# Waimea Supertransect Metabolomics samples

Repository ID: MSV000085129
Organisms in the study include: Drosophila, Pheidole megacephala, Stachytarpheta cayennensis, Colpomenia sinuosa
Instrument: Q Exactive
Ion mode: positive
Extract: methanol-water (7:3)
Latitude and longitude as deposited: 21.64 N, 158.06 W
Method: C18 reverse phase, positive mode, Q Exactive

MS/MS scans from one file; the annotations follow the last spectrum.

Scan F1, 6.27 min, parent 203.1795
79.055|4(C6H7+) 81.071|17(C6H9+) 91.055|7(C7H7+) 93.070|8(C7H9+) 95.086|30(C7H11+) 105.070|41(C8H9+) 107.086|19(C8H11+) 109.102|21(C8H13+) 119.086|32(C9H11+) 121.101|13(C9H13+) 123.117|7(C9H15+) 133.101|25(C10H13+) 135.117|3 145.101|3 147.117|85(C11H15+) 161.133|19(C12H17+) 175.148|7(C13H19+) 203.180|100(precursor)
Scan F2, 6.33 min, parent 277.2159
79.055|68(C6H7+) 81.070|63(C6H9+) 91.055|35(C7H7+) 93.070|100(C7H9+) 95.086|52(C7H11+) 99.081|30(C6H11O+) 105.070|33(C8H9+) 107.086|73(C8H11+) 109.102|16(C8H13+) 119.086|22(C9H11+) 121.101|64(C9H13+) 133.101|28(C10H13+) 135.117|74(C10H15+) 149.132|29(C11H17+) 151.112|27(C10H15O+) 161.133|20(C12H17+) 179.143|84(C12H19O+) 277.216|79(precursor)
Scan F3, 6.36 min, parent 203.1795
79.055|4(C6H7+) 81.071|21(C6H9+) 83.086|3 91.055|14(C7H7+) 93.070|8(C7H9+) 95.086|32(C7H11+) 105.070|82(C8H9+) 107.086|16(C8H11+) 109.102|35(C8H13+) 119.086|37(C9H11+) 121.102|15(C9H13+) 123.117|8(C9H15+) 133.101|42(C10H13+) 135.117|4 147.117|100(C11H15+) 161.133|30(C12H17+) 175.148|18(C13H19+) 203.180|96(precursor)
Scan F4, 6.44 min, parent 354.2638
79.055|10(C6H7+) 81.071|23(C6H9+) 91.055|7(C7H7+) 93.070|47(C7H9+) 95.050|14(C6H7O+) 95.086|15(C7H11+) 97.065|25(C6H9O+) 107.086|44(C8H11+) 109.065|28(C7H9O+) 109.102|50(C8H13+) 121.101|21(C9H13+) 123.081|7(C8H11O+) 123.117|11(C9H15+) 125.060|10(C7H9O2+) 125.096|33(C8H13O+) 135.117|100(C10H15+) 139.112|8(C9H15O+) 151.112|31(C10H15O+)
Scan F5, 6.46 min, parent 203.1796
79.055|4(C6H7+) 81.071|21(C6H9+) 91.055|10(C7H7+) 93.070|9(C7H9+) 95.086|39(C7H11+) 105.070|53(C8H9+) 107.086|25(C8H11+) 109.102|36(C8H13+) 119.086|35(C9H11+) 121.102|13(C9H13+) 123.117|8(C9H15+) 133.101|37(C10H13+) 135.117|5(C10H15+) 145.101|4(C11H13+) 147.117|96(C11H15+) 161.133|23(C12H17+) 175.148|15(C13H19+) 203.180|100(precursor)
Scan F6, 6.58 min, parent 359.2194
106.039|9 119.047|4(C6H8NaO+) 147.078|24(C8H12NaO+) 148.086|6 149.058|4(C7H10NaO2+) 149.094|12(C8H14NaO+) 175.074|2 177.089|6(C9H14NaO2+) 179.040|2 182.792|2 189.088|2 191.104|74(C10H16NaO2+) 192.112|3 193.120|3(C10H18NaO2+) 207.099|20(C10H16NaO3+) 219.746|2 341.208|4(C20H30NaO3+) 359.219|100(precursor)
Scan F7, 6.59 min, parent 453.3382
93.071|13(C7H9+) 95.086|18(C7H11+) 107.086|19(C8H11+) 109.101|18(C8H13+) 119.086|18(C9H11+) 121.102|13(C9H13+) 133.101|20(C10H13+) 135.117|13(C10H15+) 145.102|16(C11H13+) 159.117|24(C12H15+) 173.132|23(C13H17+) 187.149|14(C14H19+) 211.149|12 231.175|16(C16H23O+) 257.191|16(C18H25O+) 311.237|100(C22H31O+) 435.327|37(C30H43O2+) 453.341|73(precursor)
Scan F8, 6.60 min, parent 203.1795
79.055|5(C6H7+) 81.071|16(C6H9+) 83.086|2 91.055|6(C7H7+) 93.070|9(C7H9+) 95.086|37(C7H11+) 105.070|21(C8H9+) 107.086|26(C8H11+) 109.102|33(C8H13+) 119.086|22(C9H11+) 121.101|15(C9H13+) 123.117|7(C9H15+) 133.101|26(C10H13+) 135.117|3(C10H15+) 147.117|51(C11H15+) 161.132|15(C12H17+) 175.148|7(C13H19+) 203.180|100(precursor)
Scan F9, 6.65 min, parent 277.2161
79.055|22(C6H7+) 81.071|29(C6H9+) 91.055|17(C7H7+) 93.070|32(C7H9+) 95.086|23(C7H11+) 97.102|24(C7H13+) 107.086|20(C8H11+) 109.102|17(C8H13+) 119.086|20(C9H11+) 121.102|16(C9H13+) 125.096|100(C8H13O+) 133.102|16(C10H13+) 135.117|17(C10H15+) 137.060|16(C8H9O2+) 149.133|11(C11H17+) 151.112|15(C10H15O+) 167.106|32(C10H15O2+) 277.216|76(precursor)
Scan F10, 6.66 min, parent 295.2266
79.055|14(C6H7+) 81.071|24(C6H9+) 83.050|9(C5H7O+) 90.977|20 93.070|19(C7H9+) 95.086|15(C7H11+) 97.102|10(C7H13+) 105.071|10(C8H9+) 107.087|11(C8H11+) 109.102|12(C8H13+) 125.096|59(C8H13O+) 133.102|13(C10H13+) 135.118|13(C10H15+) 147.118|11(C11H15+) 151.112|17(C10H15O+) 153.128|13(C10H17O+) 167.107|100(C10H15O2+) 277.216|52(C18H29O2+)
Scan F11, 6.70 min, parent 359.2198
147.078|13(C8H12NaO+) 148.086|25 177.089|11(C9H14NaO2+) 191.105|71(C10H16NaO2+) 207.099|11(C10H16NaO3+) 256.993|6 359.219|100(precursor)
Scan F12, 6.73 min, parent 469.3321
95.086|48(C7H11+) 107.086|47(C8H11+) 109.102|39(C8H13+) 119.086|44(C9H11+) 121.101|37(C9H13+) 145.101|39(C11H13+) 159.117|54(C12H15+) 173.133|37(C13H17+) 185.133|36(C14H17+) 199.148|34(C15H19+) 223.149|38(C17H19+) 225.164|36(C17H21+) 291.212|38(C22H27+) 309.221|80(C22H29O+) 327.232|50(C22H31O2+) 433.311|59(C30H41O2+) 451.323|83(C30H43O3+) 469.334|100(precursor)
Scan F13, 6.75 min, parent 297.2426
79.055|9(C6H7+) 81.071|84(C6H9+) 85.102|12(C6H13+) 93.071|14(C7H9+) 95.086|100(C7H11+) 97.102|8(C7H13+) 107.086|11(C8H11+) 109.102|79(C8H13+) 113.096|12(C7H13O+) 121.102|17(C9H13+) 123.117|27(C9H15+) 125.096|14(C8H13O+) 135.117|13(C10H15+) 149.132|9(C11H17+) 155.107|8(C9H15O2+) 167.143|8(C11H19O+) 261.222|8(C18H29O+) 279.232|49(C18H31O2+)
Scan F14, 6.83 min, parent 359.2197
79.037|5 106.040|5 119.047|7(C6H8NaO+) 147.078|58(C8H12NaO+) 148.086|6 149.094|16(C8H14NaO+) 162.102|10 177.089|4(C9H14NaO2+) 191.104|87(C10H16NaO2+) 201.904|4 329.211|9(C19H30NaO3+) 359.219|100(precursor)
Scan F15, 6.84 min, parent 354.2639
79.055|4(C6H7+) 81.071|14(C6H9+) 91.055|4(C7H7+) 93.070|8(C7H9+) 95.050|22(C6H7O+) 95.086|5(C7H11+) 97.065|5(C6H9O+) 105.070|5(C8H9+) 107.086|16(C8H11+) 109.065|81(C7H9O+) 109.102|100(C8H13+) 121.102|9(C9H13+) 123.081|6(C8H11O+) 123.117|14(C9H15+) 125.096|10(C8H13O+) 133.101|7(C10H13+) 135.117|3 151.112|16(C10H15O+)
Scan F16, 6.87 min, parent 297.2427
81.071|13(C6H9+) 93.070|3 95.086|14(C7H11+) 97.101|2 107.086|3 109.102|7(C8H13+) 121.101|4(C9H13+) 123.117|3 135.117|3 141.128|5(C9H17O+) 169.159|13(C11H21O+) 183.138|100(C11H19O2+) 251.237|15(C17H31O+) 279.231|7(C18H31O2+)
Scan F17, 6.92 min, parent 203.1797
79.055|2 81.071|17(C6H9+) 91.055|7(C7H7+) 93.070|12(C7H9+) 95.086|38(C7H11+) 105.070|26(C8H9+) 107.086|22(C8H11+) 109.102|28(C8H13+) 119.086|22(C9H11+) 121.102|10(C9H13+) 123.117|9(C9H15+) 133.101|20(C10H13+) 135.117|4(C10H15+) 147.117|54(C11H15+) 161.133|17(C12H17+) 175.149|9(C13H19+) 198.925|2 203.180|100(precursor)
Scan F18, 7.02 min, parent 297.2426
79.055|34(C6H7+) 81.071|65(C6H9+) 83.086|48(C6H11+) 93.070|52(C7H9+) 95.086|74(C7H11+) 97.102|23(C7H13+) 107.086|55(C8H11+) 109.102|25(C8H13+) 121.101|100(C9H13+) 135.117|76(C10H15+) 137.132|17(C10H17+) 149.133|35(C11H17+) 151.149|16(C11H19+) 167.143|30(C11H19O+) 233.227|81(C17H29+) 243.210|24 261.222|22(C18H29O+) 279.232|15(C18H31O2+)
Scan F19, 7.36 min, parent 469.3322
95.086|22(C7H11+) 107.086|26(C8H11+) 109.101|21(C8H13+) 119.086|16(C9H11+) 121.102|25(C9H13+) 133.101|17(C10H13+) 135.117|11(C10H15+) 159.117|15(C12H15+) 173.132|16(C13H17+) 185.133|11(C14H17+) 203.143|23(C14H19O+) 203.180|12(C15H23+) 217.159|11(C15H21O+) 219.138|18 423.326|100(C29H43O2+) 433.310|18(C30H41O2+) 451.321|80(C30H43O3+) 469.334|31(precursor)
Scan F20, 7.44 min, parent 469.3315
81.071|22(C6H9+) 93.070|16(C7H9+) 95.086|42(C7H11+) 107.086|24(C8H11+) 109.102|30(C8H13+) 121.101|39(C9H13+) 123.117|19(C9H15+) 133.101|16(C10H13+) 135.117|22(C10H15+) 173.096|16(C12H13O+) 187.148|17(C14H19+) 201.127|16(C14H17O+) 215.143|53(C15H19O+) 233.154|100(C15H21O2+) 285.185|39 353.248|15 451.320|70(C30H43O3+) 469.331|91(precursor)

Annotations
F1 (203.1795): The ion is C15H23+.
F2 (277.2159): The ion is C18H29O2+.
F3 (203.1795): The ion is C15H23+.
F4 (354.2638): C20H36NO4+; most likely C20H32O4 as [M+NH4]+. No structure assigned.
F5 (203.1796): The ion is C15H23+.
F6 (359.2194): The ion is C20H32NaO4+.
F7 (453.3382): C30H46O4, [M+H-H2O]+, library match (level 2). SMILES CC(=CCCC(CO)C1CCC2(C)C3=C(CCC12C)C1(C)CCC(=O)C(C)(C)C1CC3)C(=O)O Isomers are not excluded. Belongs to Prenol lipids.
F8 (203.1795): The ion is C15H23+.
F9 (277.2161): The ion is C18H29O2+.
F10 (295.2266): C18H31O3+; most likely C18H30O3 as [M+H]+. No structure assigned.
F11 (359.2198): The ion is C20H32NaO4+.
F12 (469.3321): The ion is C30H45O4+.
F13 (297.2426): The ion is C18H33O3+.
F14 (359.2197): The ion is C20H32NaO4+.
F15 (354.2639): The ion is C20H36NO4+.
F16 (297.2427): The ion is C18H33O3+.
F17 (203.1797): The ion is C15H23+.
F18 (297.2426): The ion is C18H33O3+.
F19 (469.3322): Level 3: related to the [M+H]+ ion of Hederagenin, CC1(C)CCC2(C(=O)O)CCC3(C)C(=CCC4C5(C)CCC(O)C(C)(CO)C5CCC43C)C2C1, with -H4 (-4.0313 Da). Likely C30H44O4, observed as [M+H]+. Probably four fewer hydrogens (two more double bonds or rings); the site is not known. The scaffold is a hypothesis.
F20 (469.3315): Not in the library, but it fragments like a known compound (CC(=CCCC(CO)C1CCC2(C)C3=C(CCC12C)C1(C)CCC(=O)C(C)(C)C1CC3)C(=O)O) offset by -2.0157 = -H2. Formula C30H44O4, [M+H]+. The formula is firmer than the structure.
